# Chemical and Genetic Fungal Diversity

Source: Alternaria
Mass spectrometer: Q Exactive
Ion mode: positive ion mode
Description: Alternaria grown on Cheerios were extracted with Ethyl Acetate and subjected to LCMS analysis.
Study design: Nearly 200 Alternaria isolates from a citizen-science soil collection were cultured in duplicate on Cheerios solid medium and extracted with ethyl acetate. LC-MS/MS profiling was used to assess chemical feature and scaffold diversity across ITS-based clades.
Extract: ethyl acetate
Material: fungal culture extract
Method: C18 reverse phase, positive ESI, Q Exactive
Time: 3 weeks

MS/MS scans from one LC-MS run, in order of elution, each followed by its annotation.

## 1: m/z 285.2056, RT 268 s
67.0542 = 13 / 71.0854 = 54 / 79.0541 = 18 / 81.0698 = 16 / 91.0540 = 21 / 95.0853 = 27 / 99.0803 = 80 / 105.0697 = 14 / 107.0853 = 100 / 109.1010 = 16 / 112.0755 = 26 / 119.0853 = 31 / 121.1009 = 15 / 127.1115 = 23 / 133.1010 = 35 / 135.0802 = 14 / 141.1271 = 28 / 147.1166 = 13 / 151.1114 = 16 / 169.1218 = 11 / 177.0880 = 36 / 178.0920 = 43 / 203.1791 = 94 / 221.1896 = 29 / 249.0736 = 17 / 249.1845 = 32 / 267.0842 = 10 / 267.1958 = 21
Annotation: Ion C16H29O4+, likely [M+H]+ of C16H28O4; structure open.
Peak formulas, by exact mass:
- 67.0542 = C5H7+
- 71.0854 = C5H11+
- 79.0541 = C6H7+
- 81.0698 = C6H9+
- 91.0540 = C7H7+
- 95.0853 = C7H11+
- 99.0803 = C6H11O+
- 105.0697 = C8H9+
- 107.0853 = C8H11+
- 109.1010 = C8H13+
- 119.0853 = C9H11+
- 127.1115 = C8H15O+
- 135.0802 = C9H11O+
- 141.1271 = C9H17O+
- 147.1166 = C11H15+
- 151.1114 = C10H15O+
- 169.1218 = C10H17O2+
- 203.1791 = C15H23+
- 221.1896 = C15H25O+
- 249.1845 = C16H25O2+
- 267.1958 = C16H27O3+

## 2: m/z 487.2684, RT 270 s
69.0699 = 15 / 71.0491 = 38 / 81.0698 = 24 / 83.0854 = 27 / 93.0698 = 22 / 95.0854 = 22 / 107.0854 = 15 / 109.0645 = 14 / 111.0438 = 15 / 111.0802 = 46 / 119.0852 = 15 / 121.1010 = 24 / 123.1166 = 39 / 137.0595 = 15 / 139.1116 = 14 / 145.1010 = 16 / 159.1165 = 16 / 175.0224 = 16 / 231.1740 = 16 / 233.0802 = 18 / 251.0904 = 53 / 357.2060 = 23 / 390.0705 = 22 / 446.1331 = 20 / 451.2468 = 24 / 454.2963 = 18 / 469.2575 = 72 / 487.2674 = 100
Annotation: Composition C28H39O7+; not identified further.
Peak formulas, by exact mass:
- 69.0699 = C5H9+
- 71.0491 = C4H7O+
- 81.0698 = C6H9+
- 83.0854 = C6H11+
- 93.0698 = C7H9+
- 95.0854 = C7H11+
- 107.0854 = C8H11+
- 109.0645 = C7H9O+
- 111.0438 = C6H7O2+
- 111.0802 = C7H11O+
- 119.0852 = C9H11+
- 123.1166 = C9H15+
- 137.0595 = C8H9O2+
- 139.1116 = C9H15O+
- 145.1010 = C11H13+
- 159.1165 = C12H15+
- 175.0224 = C6H7O6+
- 231.1740 = C16H23O+
- 233.0802 = C13H13O4+
- 251.0904 = C13H15O5+
- 357.2060 = C22H29O4+
- 451.2468 = C28H35O5+
- 469.2575 = C28H37O6+
- 487.2674 = C28H39O7+ precursor

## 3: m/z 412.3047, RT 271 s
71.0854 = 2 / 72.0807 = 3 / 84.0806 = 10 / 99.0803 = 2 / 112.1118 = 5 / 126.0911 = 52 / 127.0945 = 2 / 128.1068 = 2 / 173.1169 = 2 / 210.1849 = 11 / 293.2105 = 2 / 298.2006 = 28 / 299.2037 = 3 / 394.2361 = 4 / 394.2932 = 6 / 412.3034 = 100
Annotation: Ion formula probably C23H42NO5+.
Peak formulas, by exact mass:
- 72.0807 = C4H10N+
- 84.0806 = C5H10N+
- 112.1118 = C7H14N+
- 126.0911 = C7H12NO+
- 128.1068 = C7H14NO+
- 173.1169 = C9H17O3+
- 210.1849 = C13H24NO+
- 293.2105 = C18H29O3+
- 298.2006 = C16H28NO4+
- 394.2932 = C23H40NO4+
- 412.3034 = C23H42NO5+ precursor

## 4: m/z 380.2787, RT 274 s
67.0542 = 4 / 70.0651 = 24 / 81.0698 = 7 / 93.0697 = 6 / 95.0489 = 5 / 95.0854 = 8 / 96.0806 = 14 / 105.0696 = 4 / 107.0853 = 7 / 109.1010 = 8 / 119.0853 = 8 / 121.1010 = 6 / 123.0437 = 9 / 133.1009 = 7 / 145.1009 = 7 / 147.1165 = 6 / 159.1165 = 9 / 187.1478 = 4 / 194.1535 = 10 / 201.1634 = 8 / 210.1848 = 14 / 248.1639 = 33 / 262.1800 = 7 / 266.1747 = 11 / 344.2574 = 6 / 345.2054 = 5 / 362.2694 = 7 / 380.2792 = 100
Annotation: Ion C22H38NO4+, likely [M+H]+ of C22H37NO4; structure open.
Peak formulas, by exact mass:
- 67.0542 = C5H7+
- 70.0651 = C4H8N+
- 81.0698 = C6H9+
- 93.0697 = C7H9+
- 95.0489 = C6H7O+
- 95.0854 = C7H11+
- 96.0806 = C6H10N+
- 105.0696 = C8H9+
- 107.0853 = C8H11+
- 109.1010 = C8H13+
- 119.0853 = C9H11+
- 123.0437 = C7H7O2+
- 145.1009 = C11H13+
- 147.1165 = C11H15+
- 159.1165 = C12H15+
- 187.1478 = C14H19+
- 194.1535 = C12H20NO+
- 201.1634 = C15H21+
- 210.1848 = C13H24NO+
- 248.1639 = C15H22NO2+
- 262.1800 = C16H24NO2+
- 266.1747 = C15H24NO3+
- 344.2574 = C22H34NO2+
- 362.2694 = C22H36NO3+
- 380.2792 = C22H38NO4+ precursor

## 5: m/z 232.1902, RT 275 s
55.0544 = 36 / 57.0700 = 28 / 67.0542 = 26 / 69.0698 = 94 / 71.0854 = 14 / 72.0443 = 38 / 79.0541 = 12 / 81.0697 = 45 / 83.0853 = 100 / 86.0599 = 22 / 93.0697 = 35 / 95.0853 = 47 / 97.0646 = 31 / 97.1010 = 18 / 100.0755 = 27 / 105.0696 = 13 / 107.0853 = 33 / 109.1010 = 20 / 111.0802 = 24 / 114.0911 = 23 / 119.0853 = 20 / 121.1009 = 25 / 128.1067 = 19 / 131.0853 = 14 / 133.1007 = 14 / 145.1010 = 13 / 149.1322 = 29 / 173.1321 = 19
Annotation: Composition C12H26NO3+; not identified further.
Peak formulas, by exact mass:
- 55.0544 = C4H7+
- 57.0700 = C4H9+
- 67.0542 = C5H7+
- 69.0698 = C5H9+
- 71.0854 = C5H11+
- 72.0443 = C3H6NO+
- 79.0541 = C6H7+
- 81.0697 = C6H9+
- 83.0853 = C6H11+
- 86.0599 = C4H8NO+
- 93.0697 = C7H9+
- 95.0853 = C7H11+
- 97.0646 = C6H9O+
- 97.1010 = C7H13+
- 100.0755 = C5H10NO+
- 105.0696 = C8H9+
- 107.0853 = C8H11+
- 109.1010 = C8H13+
- 111.0802 = C7H11O+
- 114.0911 = C6H12NO+
- 119.0853 = C9H11+
- 128.1067 = C7H14NO+
- 149.1322 = C11H17+

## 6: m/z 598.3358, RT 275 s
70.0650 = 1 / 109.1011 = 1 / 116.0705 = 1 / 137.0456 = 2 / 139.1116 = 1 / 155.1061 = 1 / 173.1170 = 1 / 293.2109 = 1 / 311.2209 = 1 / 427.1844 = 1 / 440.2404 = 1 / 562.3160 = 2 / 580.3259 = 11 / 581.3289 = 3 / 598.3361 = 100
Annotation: C34H48NO8+ fits the precursor and fragments; [M+H]+ of C34H47NO8. Structure not assigned.
Peak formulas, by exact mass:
- 70.0650 = C4H8N+
- 109.1011 = C8H13+
- 116.0705 = C5H10NO2+
- 139.1116 = C9H15O+
- 155.1061 = C9H15O2+
- 173.1170 = C9H17O3+
- 293.2109 = C18H29O3+
- 311.2209 = C18H31O4+
- 562.3160 = C34H44NO6+
- 580.3259 = C34H46NO7+
- 598.3361 = C34H48NO8+ precursor

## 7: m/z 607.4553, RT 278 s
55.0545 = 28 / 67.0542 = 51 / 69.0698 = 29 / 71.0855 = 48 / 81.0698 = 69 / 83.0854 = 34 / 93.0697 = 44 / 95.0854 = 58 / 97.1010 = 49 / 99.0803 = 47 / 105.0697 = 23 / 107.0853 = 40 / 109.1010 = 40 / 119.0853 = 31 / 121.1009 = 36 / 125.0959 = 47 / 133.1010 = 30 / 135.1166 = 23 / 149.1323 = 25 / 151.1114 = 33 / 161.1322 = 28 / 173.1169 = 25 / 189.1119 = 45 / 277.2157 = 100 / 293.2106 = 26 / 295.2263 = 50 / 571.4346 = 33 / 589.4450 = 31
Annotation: Composition C36H63O7+; not identified further. This ion alone may not settle the call.
Peak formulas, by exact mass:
- 55.0545 = C4H7+
- 67.0542 = C5H7+
- 69.0698 = C5H9+
- 71.0855 = C5H11+
- 81.0698 = C6H9+
- 83.0854 = C6H11+
- 93.0697 = C7H9+
- 95.0854 = C7H11+
- 97.1010 = C7H13+
- 99.0803 = C6H11O+
- 105.0697 = C8H9+
- 107.0853 = C8H11+
- 109.1010 = C8H13+
- 119.0853 = C9H11+
- 125.0959 = C8H13O+
- 135.1166 = C10H15+
- 149.1323 = C11H17+
- 151.1114 = C10H15O+
- 161.1322 = C12H17+
- 173.1169 = C9H17O3+
- 189.1119 = C9H17O4+
- 277.2157 = C18H29O2+
- 293.2106 = C18H29O3+
- 295.2263 = C18H31O3+
- 571.4346 = C36H59O5+
- 589.4450 = C36H61O6+

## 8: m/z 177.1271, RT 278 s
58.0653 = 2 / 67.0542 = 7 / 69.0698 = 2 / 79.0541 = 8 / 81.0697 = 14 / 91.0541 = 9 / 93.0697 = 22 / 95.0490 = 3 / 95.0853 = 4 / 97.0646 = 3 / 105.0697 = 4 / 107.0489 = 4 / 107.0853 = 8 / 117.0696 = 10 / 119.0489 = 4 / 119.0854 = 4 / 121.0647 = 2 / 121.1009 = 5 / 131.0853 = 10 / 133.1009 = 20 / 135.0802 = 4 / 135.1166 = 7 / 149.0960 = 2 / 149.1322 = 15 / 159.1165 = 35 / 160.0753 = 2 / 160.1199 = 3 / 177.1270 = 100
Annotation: Composition C12H17O+; not identified further.
Peak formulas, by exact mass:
- 67.0542 = C5H7+
- 69.0698 = C5H9+
- 79.0541 = C6H7+
- 81.0697 = C6H9+
- 91.0541 = C7H7+
- 93.0697 = C7H9+
- 95.0490 = C6H7O+
- 95.0853 = C7H11+
- 97.0646 = C6H9O+
- 105.0697 = C8H9+
- 107.0489 = C7H7O+
- 107.0853 = C8H11+
- 117.0696 = C9H9+
- 119.0489 = C8H7O+
- 119.0854 = C9H11+
- 121.0647 = C8H9O+
- 131.0853 = C10H11+
- 135.0802 = C9H11O+
- 135.1166 = C10H15+
- 149.0960 = C10H13O+
- 149.1322 = C11H17+
- 159.1165 = C12H15+
- 177.1270 = C12H17O+ precursor

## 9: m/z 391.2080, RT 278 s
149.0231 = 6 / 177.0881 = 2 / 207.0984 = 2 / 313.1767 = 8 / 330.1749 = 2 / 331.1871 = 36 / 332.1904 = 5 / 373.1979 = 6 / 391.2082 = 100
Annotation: Ion C20H32NaO6+, likely [M+Na]+ of C20H32O6; structure open.
Peak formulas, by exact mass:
- 149.0231 = C8H5O3+
- 177.0881 = C9H14NaO2+
- 207.0984 = C10H16NaO3+
- 313.1767 = C18H26NaO3+
- 331.1871 = C18H28NaO4+
- 373.1979 = C20H30NaO5+
- 391.2082 = C20H32NaO6+ precursor

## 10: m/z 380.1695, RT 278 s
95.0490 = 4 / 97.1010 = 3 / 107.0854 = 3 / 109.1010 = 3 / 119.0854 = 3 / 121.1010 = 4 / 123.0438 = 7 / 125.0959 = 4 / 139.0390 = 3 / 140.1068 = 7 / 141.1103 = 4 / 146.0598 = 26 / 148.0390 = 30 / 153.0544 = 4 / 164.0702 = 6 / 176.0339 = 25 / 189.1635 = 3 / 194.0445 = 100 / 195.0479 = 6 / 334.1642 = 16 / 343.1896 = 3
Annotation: Composition C19H26NO7+; not identified further. Class: Carboxylic acids and derivatives.
Peak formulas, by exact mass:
- 123.0438 = C7H7O2+
- 125.0959 = C8H13O+
- 140.1068 = C8H14NO+
- 146.0598 = C9H8NO+
- 148.0390 = C8H6NO2+
- 153.0544 = C8H9O3+
- 164.0702 = C9H10NO2+
- 176.0339 = C9H6NO3+
- 194.0445 = C9H8NO4+
- 334.1642 = C18H24NO5+

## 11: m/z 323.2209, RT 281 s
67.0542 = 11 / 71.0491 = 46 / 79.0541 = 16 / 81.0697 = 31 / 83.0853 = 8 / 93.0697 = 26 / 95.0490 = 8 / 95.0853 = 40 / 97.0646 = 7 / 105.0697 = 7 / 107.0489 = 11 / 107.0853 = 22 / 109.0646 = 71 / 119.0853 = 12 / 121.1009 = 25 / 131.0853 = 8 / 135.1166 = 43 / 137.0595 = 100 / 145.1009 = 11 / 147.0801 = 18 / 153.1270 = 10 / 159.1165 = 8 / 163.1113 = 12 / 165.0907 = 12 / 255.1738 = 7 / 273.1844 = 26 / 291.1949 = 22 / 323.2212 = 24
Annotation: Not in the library, but it fragments like 5-(1,2,4a,5-tetramethyl-7-oxo-3,4,8,8a-tetrahydro-2H-naphthalen-1-yl)-3-methylpentanoic acid (CC1=CC(=O)CC2C1(C)CCC(C)C2(C)CCC(C)CC(=O)O) offset by +1.9793 = +O -CH2. So [M+H]+ of C19H30O4. The formula is firmer than the structure.
Peak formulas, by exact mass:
- 67.0542 = C5H7+
- 71.0491 = C4H7O+
- 79.0541 = C6H7+
- 81.0697 = C6H9+
- 83.0853 = C6H11+
- 93.0697 = C7H9+
- 95.0490 = C6H7O+
- 95.0853 = C7H11+
- 97.0646 = C6H9O+
- 105.0697 = C8H9+
- 107.0489 = C7H7O+
- 107.0853 = C8H11+
- 109.0646 = C7H9O+
- 119.0853 = C9H11+
- 131.0853 = C10H11+
- 135.1166 = C10H15+
- 137.0595 = C8H9O2+
- 145.1009 = C11H13+
- 147.0801 = C10H11O+
- 159.1165 = C12H15+
- 163.1113 = C11H15O+
- 165.0907 = C10H13O2+
- 323.2212 = C19H31O4+ precursor

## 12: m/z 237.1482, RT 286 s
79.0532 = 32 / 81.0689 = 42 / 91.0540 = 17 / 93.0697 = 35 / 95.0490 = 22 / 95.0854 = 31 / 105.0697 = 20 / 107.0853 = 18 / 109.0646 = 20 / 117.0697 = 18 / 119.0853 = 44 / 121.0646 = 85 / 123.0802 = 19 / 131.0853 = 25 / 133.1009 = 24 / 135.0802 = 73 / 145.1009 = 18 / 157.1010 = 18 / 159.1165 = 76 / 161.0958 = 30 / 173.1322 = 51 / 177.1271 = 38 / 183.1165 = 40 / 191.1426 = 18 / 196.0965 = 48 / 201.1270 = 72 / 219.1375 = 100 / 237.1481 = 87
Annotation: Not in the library, but it fragments like 8-[3-oxo-2-[(E)-pent-2-enyl]cyclopenten-1-yl]octanoic acid (CCC=CCC1=C(CCCCCCCC(=O)O)CCC1=O) offset by -56.0626 = -C4H8. That gives C14H20O3 ([M+H]+). The formula is firmer than the structure.
Peak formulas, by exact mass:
- 79.0532 = C6H7+
- 81.0689 = C6H9+
- 91.0540 = C7H7+
- 93.0697 = C7H9+
- 95.0490 = C6H7O+
- 95.0854 = C7H11+
- 105.0697 = C8H9+
- 107.0853 = C8H11+
- 109.0646 = C7H9O+
- 117.0697 = C9H9+
- 119.0853 = C9H11+
- 121.0646 = C8H9O+
- 123.0802 = C8H11O+
- 131.0853 = C10H11+
- 135.0802 = C9H11O+
- 145.1009 = C11H13+
- 157.1010 = C12H13+
- 159.1165 = C12H15+
- 173.1322 = C13H17+
- 177.1271 = C12H17O+
- 183.1165 = C14H15+
- 191.1426 = C13H19O+
- 201.1270 = C14H17O+
- 219.1375 = C14H19O2+
- 237.1481 = C14H21O3+ precursor

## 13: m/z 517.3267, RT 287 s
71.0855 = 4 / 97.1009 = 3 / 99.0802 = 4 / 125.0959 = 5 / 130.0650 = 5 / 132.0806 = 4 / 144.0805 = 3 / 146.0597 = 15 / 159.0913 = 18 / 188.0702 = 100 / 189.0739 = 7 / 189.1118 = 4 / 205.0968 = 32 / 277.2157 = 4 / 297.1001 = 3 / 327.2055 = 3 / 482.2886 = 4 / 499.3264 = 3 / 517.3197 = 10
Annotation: Level 3: related to the [M+H]+ ion of 3-hydroxyheptadecanoyl tryptophan, CCCCCCCCCCCCCCC(O)CC(=O)NC(Cc1c[nH]c2ccccc12)C(=O)O, with +CO2 (+43.9898 Da). That gives C29H44N2O6 ([M+H]+). The link is tentative.
Peak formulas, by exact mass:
- 71.0855 = C5H11+
- 97.1009 = C7H13+
- 130.0650 = C9H8N+
- 132.0806 = C9H10N+
- 144.0805 = C10H10N+
- 146.0597 = C9H8NO+
- 159.0913 = C10H11N2+
- 188.0702 = C11H10NO2+
- 205.0968 = C11H13N2O2+
- 277.2157 = C18H29O2+

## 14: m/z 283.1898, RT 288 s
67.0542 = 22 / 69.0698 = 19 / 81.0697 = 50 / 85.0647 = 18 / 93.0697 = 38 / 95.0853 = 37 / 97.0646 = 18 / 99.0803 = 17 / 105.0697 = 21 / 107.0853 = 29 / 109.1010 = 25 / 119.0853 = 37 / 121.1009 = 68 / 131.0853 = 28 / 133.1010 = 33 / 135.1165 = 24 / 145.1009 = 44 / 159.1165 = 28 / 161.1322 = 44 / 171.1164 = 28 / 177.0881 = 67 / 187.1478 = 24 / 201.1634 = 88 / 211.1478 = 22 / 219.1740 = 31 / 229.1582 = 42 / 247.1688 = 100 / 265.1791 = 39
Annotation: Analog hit: FA 18:2;O3 | [M+H-H2O]+ | delta -28.0313 | -C2H4. That gives C16H27O4+. The scaffold is a hypothesis.
Peak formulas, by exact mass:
- 67.0542 = C5H7+
- 69.0698 = C5H9+
- 81.0697 = C6H9+
- 93.0697 = C7H9+
- 95.0853 = C7H11+
- 97.0646 = C6H9O+
- 105.0697 = C8H9+
- 107.0853 = C8H11+
- 109.1010 = C8H13+
- 119.0853 = C9H11+
- 131.0853 = C10H11+
- 135.1165 = C10H15+
- 145.1009 = C11H13+
- 161.1322 = C12H17+
- 171.1164 = C13H15+
- 201.1634 = C15H21+
- 211.1478 = C16H19+
- 229.1582 = C16H21O+
- 247.1688 = C16H23O2+
- 265.1791 = C16H25O3+

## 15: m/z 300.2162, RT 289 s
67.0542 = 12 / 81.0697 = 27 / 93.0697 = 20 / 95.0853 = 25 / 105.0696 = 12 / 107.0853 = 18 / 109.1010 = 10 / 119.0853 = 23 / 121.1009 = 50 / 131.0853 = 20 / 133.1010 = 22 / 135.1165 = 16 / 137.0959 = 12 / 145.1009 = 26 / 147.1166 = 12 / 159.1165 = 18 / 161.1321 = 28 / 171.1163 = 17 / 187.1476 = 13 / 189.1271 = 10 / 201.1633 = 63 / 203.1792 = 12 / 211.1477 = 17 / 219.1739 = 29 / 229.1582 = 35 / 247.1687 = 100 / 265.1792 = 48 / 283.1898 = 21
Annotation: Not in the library, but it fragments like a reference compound (NC(CCCCCC(=O)O)CCCCC(=O)O) offset by +54.0470 = +C4H6. So [M+H]+ of C16H29NO4. The scaffold is a hypothesis.
Peak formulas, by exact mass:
- 67.0542 = C5H7+
- 81.0697 = C6H9+
- 93.0697 = C7H9+
- 95.0853 = C7H11+
- 105.0696 = C8H9+
- 107.0853 = C8H11+
- 109.1010 = C8H13+
- 119.0853 = C9H11+
- 131.0853 = C10H11+
- 135.1165 = C10H15+
- 137.0959 = C9H13O+
- 145.1009 = C11H13+
- 147.1166 = C11H15+
- 159.1165 = C12H15+
- 161.1321 = C12H17+
- 187.1476 = C14H19+
- 201.1633 = C15H21+
- 211.1477 = C16H19+
- 219.1739 = C15H23O+
- 229.1582 = C16H21O+
- 247.1687 = C16H23O2+
- 265.1792 = C16H25O3+
- 283.1898 = C16H27O4+

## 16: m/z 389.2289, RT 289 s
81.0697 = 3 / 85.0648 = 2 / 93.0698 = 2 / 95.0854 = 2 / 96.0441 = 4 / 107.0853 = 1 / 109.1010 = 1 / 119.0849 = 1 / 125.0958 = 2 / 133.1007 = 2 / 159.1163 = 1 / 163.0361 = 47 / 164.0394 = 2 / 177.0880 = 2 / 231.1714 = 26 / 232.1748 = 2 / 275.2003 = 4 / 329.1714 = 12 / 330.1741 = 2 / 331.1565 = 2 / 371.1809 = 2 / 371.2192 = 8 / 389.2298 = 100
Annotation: Ion C21H34NaO5+, likely [M+Na]+ of C21H34O5; structure open.
Peak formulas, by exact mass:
- 81.0697 = C6H9+
- 163.0361 = C7H8NaO3+
- 177.0880 = C9H14NaO2+
- 231.1714 = C14H24NaO+
- 275.2003 = C18H27O2+
- 329.1714 = C18H26NaO4+
- 371.2192 = C21H32NaO4+
- 389.2298 = C21H34NaO5+ precursor

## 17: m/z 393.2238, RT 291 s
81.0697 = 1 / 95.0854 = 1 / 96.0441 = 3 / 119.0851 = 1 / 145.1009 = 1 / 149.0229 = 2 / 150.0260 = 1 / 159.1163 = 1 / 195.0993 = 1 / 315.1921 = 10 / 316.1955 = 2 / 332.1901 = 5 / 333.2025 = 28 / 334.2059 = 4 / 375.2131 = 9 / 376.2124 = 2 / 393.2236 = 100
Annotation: Ion C20H34NaO6+, likely [M+Na]+ of C20H34O6; structure open.
Peak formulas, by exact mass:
- 149.0229 = C8H5O3+
- 315.1921 = C18H28NaO3+
- 333.2025 = C18H30NaO4+
- 375.2131 = C20H32NaO5+
- 393.2236 = C20H34NaO6+ precursor

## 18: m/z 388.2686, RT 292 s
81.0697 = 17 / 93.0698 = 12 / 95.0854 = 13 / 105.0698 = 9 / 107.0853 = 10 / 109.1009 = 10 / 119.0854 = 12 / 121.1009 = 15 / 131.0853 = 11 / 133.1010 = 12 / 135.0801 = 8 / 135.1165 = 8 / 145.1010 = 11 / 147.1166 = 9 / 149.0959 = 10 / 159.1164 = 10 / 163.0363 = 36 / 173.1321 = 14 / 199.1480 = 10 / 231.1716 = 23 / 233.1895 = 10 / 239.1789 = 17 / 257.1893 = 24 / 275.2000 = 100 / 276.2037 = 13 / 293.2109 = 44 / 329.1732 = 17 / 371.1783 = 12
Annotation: Ion C20H38NO6+, likely [M+NH4]+ of C20H34O6; structure open.
Peak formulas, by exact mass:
- 81.0697 = C6H9+
- 93.0698 = C7H9+
- 95.0854 = C7H11+
- 105.0698 = C8H9+
- 107.0853 = C8H11+
- 109.1009 = C8H13+
- 119.0854 = C9H11+
- 131.0853 = C10H11+
- 135.0801 = C9H11O+
- 135.1165 = C10H15+
- 145.1010 = C11H13+
- 147.1166 = C11H15+
- 149.0959 = C10H13O+
- 159.1164 = C12H15+
- 173.1321 = C13H17+
- 199.1480 = C15H19+
- 239.1789 = C18H23+
- 257.1893 = C18H25O+
- 275.2000 = C18H27O2+
- 293.2109 = C18H29O3+

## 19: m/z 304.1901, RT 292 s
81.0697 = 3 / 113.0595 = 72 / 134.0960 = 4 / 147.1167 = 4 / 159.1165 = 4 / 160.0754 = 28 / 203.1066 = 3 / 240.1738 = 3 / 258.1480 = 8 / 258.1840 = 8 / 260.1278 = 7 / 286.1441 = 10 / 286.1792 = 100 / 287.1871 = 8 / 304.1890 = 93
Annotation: Composition C18H26NO3+; not identified further.
Peak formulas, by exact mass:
- 113.0595 = C6H9O2+
- 160.0754 = C10H10NO+
- 258.1480 = C16H20NO2+
- 258.1840 = C17H24NO+
- 260.1278 = C15H18NO3+
- 286.1792 = C18H24NO2+
- 304.1890 = C18H26NO3+ precursor

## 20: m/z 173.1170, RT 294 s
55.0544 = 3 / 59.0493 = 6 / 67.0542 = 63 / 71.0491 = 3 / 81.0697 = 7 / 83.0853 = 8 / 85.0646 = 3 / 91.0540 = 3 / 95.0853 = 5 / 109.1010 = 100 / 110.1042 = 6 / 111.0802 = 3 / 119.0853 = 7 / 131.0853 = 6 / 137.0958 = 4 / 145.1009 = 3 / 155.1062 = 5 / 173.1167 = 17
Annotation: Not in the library, but it fragments like FA 9:2 offset by +18.0106 = +H2O. That gives C9H17O3+. Probably water added: a hydrated form, or a less dehydrated ion of the same compound; the site is not known. The formula is firmer than the structure.
Peak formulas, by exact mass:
- 55.0544 = C4H7+
- 59.0493 = C3H7O+
- 67.0542 = C5H7+
- 71.0491 = C4H7O+
- 81.0697 = C6H9+
- 83.0853 = C6H11+
- 85.0646 = C5H9O+
- 91.0540 = C7H7+
- 95.0853 = C7H11+
- 109.1010 = C8H13+
- 111.0802 = C7H11O+
- 119.0853 = C9H11+
- 137.0958 = C9H13O+
- 155.1062 = C9H15O2+
- 173.1167 = C9H17O3+ precursor

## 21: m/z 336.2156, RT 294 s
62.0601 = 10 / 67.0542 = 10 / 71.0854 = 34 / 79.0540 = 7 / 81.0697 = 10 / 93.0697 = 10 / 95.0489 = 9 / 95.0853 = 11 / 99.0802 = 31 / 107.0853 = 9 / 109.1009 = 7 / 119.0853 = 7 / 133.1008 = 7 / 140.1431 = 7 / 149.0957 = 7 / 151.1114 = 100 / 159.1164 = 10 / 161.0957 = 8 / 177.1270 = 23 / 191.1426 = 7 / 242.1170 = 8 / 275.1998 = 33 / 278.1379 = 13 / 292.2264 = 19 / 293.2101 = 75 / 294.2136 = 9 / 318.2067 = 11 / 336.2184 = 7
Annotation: Best formula C19H29NO4 as [M+H]+; not identified further.
Peak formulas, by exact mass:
- 62.0601 = C2H8NO+
- 67.0542 = C5H7+
- 71.0854 = C5H11+
- 79.0540 = C6H7+
- 81.0697 = C6H9+
- 93.0697 = C7H9+
- 95.0489 = C6H7O+
- 95.0853 = C7H11+
- 99.0802 = C6H11O+
- 107.0853 = C8H11+
- 109.1009 = C8H13+
- 119.0853 = C9H11+
- 140.1431 = C9H18N+
- 149.0957 = C10H13O+
- 151.1114 = C10H15O+
- 159.1164 = C12H15+
- 161.0957 = C11H13O+
- 177.1270 = C12H17O+
- 191.1426 = C13H19O+
- 275.1998 = C18H27O2+
- 278.1379 = C15H20NO4+
- 292.2264 = C18H30NO2+
- 293.2101 = C18H29O3+
- 318.2067 = C19H28NO3+
- 336.2184 = C19H30NO4+ precursor

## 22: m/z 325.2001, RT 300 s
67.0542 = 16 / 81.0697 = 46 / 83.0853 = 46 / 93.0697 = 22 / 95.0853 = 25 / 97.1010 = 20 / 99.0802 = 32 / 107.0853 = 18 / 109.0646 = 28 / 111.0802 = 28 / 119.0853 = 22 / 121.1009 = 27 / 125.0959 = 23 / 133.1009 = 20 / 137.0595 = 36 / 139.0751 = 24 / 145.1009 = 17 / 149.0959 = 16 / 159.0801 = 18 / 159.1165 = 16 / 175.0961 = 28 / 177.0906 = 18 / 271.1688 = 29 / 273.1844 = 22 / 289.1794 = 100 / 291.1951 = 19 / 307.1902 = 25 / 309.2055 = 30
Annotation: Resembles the [M+H-H2O]+ spectrum of FA 18:2;O3 (m/z 311.2217); the precursor differs by +O -H2. Ion formula C18H29O5+. The formula is firmer than the structure.
Peak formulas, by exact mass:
- 67.0542 = C5H7+
- 81.0697 = C6H9+
- 83.0853 = C6H11+
- 93.0697 = C7H9+
- 95.0853 = C7H11+
- 97.1010 = C7H13+
- 107.0853 = C8H11+
- 109.0646 = C7H9O+
- 111.0802 = C7H11O+
- 119.0853 = C9H11+
- 125.0959 = C8H13O+
- 137.0595 = C8H9O2+
- 139.0751 = C8H11O2+
- 145.1009 = C11H13+
- 149.0959 = C10H13O+
- 159.0801 = C11H11O+
- 159.1165 = C12H15+
- 177.0906 = C11H13O2+
- 271.1688 = C18H23O2+
- 289.1794 = C18H25O3+
- 307.1902 = C18H27O4+
